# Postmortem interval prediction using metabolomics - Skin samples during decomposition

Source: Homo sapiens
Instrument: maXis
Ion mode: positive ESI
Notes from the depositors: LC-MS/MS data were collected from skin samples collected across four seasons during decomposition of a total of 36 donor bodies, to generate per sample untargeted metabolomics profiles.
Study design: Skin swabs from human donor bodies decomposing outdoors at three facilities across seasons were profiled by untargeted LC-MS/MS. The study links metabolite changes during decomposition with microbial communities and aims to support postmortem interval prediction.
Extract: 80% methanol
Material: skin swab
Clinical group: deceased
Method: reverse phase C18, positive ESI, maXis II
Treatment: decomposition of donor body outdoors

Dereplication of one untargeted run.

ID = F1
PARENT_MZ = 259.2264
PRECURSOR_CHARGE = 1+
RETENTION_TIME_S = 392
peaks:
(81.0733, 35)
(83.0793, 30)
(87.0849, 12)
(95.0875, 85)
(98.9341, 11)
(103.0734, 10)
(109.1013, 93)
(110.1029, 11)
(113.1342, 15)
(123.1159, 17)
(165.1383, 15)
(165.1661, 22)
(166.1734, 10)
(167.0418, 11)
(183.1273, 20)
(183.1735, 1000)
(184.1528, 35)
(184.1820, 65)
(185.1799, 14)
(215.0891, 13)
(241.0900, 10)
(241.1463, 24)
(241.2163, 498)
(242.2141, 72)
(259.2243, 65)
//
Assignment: Likely formula C15H30O3 ([M+H]+, ion C15H31O3+). Confidence 0.97.
Peak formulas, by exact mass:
- 259.2243 = precursor
- 241.2163 = C15H29O2+ (loss of H2O)
- 183.1735 = C12H23O+ (loss of C3H8O2)
- 109.1013 = C8H13+ (loss of C7H18O3)
Chance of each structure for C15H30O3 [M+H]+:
- 3-hydroxypropyl dodecanoate, CCCCCCCCCCCC(=O)OCCCO 0.08
- 2-hydroxypropyl dodecanoate, CCCCCCCCCCCC(=O)OCC(C)O 0.08
- something else 0.84

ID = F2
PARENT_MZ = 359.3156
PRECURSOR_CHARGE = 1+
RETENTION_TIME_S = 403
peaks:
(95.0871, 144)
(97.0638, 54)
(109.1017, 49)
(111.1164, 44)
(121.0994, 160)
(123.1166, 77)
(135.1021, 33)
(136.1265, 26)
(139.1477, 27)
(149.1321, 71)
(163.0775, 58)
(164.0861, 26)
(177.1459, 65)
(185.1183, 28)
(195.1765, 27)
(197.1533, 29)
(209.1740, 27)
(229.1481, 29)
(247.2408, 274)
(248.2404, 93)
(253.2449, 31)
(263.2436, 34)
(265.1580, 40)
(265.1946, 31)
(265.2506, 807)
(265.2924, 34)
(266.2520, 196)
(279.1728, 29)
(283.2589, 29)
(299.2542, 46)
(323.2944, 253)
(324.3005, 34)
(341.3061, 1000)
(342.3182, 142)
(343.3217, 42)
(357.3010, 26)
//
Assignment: Likely formula C21H42O4 ([M+H]+, ion C21H43O4+). Confidence 0.83.
Peak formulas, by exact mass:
- 341.3061 = C21H41O3+ (loss of H2O)
- 323.2944 = C21H39O2+ (loss of 2 H2O)
- 265.2506 = C18H33O+ (loss of C3H10O3)
- 247.2408 = C18H31+ (loss of C3H12O4)
- 149.1321 = C11H17+
- 123.1166 = C9H15+
- 111.1164 = C8H15+
- 109.1017 = C8H13+
- 97.0638 = C6H9O+
- 95.0871 = C7H11+

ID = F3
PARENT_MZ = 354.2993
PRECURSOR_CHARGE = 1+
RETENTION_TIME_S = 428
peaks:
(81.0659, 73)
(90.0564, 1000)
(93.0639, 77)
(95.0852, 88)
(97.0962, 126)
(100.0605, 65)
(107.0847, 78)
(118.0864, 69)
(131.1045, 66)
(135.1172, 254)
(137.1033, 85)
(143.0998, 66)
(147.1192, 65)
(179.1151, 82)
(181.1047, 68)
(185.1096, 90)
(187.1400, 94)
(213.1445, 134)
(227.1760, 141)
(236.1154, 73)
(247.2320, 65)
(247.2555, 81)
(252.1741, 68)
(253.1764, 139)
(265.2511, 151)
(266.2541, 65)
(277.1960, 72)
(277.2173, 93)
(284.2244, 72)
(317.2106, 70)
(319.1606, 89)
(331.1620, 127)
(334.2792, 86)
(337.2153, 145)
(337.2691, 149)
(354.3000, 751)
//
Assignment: Ion formula C21H40NO3+; adduct and structure open. Confidence 0.94.
Peak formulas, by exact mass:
- 354.3000 = precursor
- 284.2244 = C16H30NO3+ (loss of C5H10)
- 277.2173 = C18H29O2+ (loss of C3H11NO)
- 265.2511 = C18H33O+ (loss of C3H7NO2)
- 135.1172 = C10H15+
- 118.0864 = C5H12NO2+
- 107.0847 = C8H11+
- 95.0852 = C7H11+
- 90.0564 = C3H8NO2+

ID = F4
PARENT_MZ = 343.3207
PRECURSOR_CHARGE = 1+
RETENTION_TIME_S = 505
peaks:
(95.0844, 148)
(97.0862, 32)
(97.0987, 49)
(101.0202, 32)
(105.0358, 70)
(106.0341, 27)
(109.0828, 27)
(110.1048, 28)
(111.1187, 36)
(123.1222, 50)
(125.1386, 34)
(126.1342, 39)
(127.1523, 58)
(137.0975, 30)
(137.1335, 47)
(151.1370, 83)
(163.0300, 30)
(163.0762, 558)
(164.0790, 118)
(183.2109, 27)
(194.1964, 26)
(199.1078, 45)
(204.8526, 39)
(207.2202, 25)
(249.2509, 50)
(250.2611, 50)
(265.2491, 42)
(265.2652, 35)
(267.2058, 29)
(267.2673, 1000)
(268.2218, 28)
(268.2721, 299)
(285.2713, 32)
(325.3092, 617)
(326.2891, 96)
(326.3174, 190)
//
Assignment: Likely formula C21H42O3 ([M+H]+, ion C21H43O3+). Confidence 0.93.
Peak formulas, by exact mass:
- 325.3092 = C21H41O2+ (loss of H2O)
- 267.2673 = C18H35O+ (loss of C3H8O2)
- 137.1335 = C10H17+
- 95.0844 = C7H11+
Chance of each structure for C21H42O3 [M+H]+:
- Propylene glycol monostearate, CCCCCCCCCCCCCCCCCC(=O)OCC(C)O 0.50
- something else 0.50
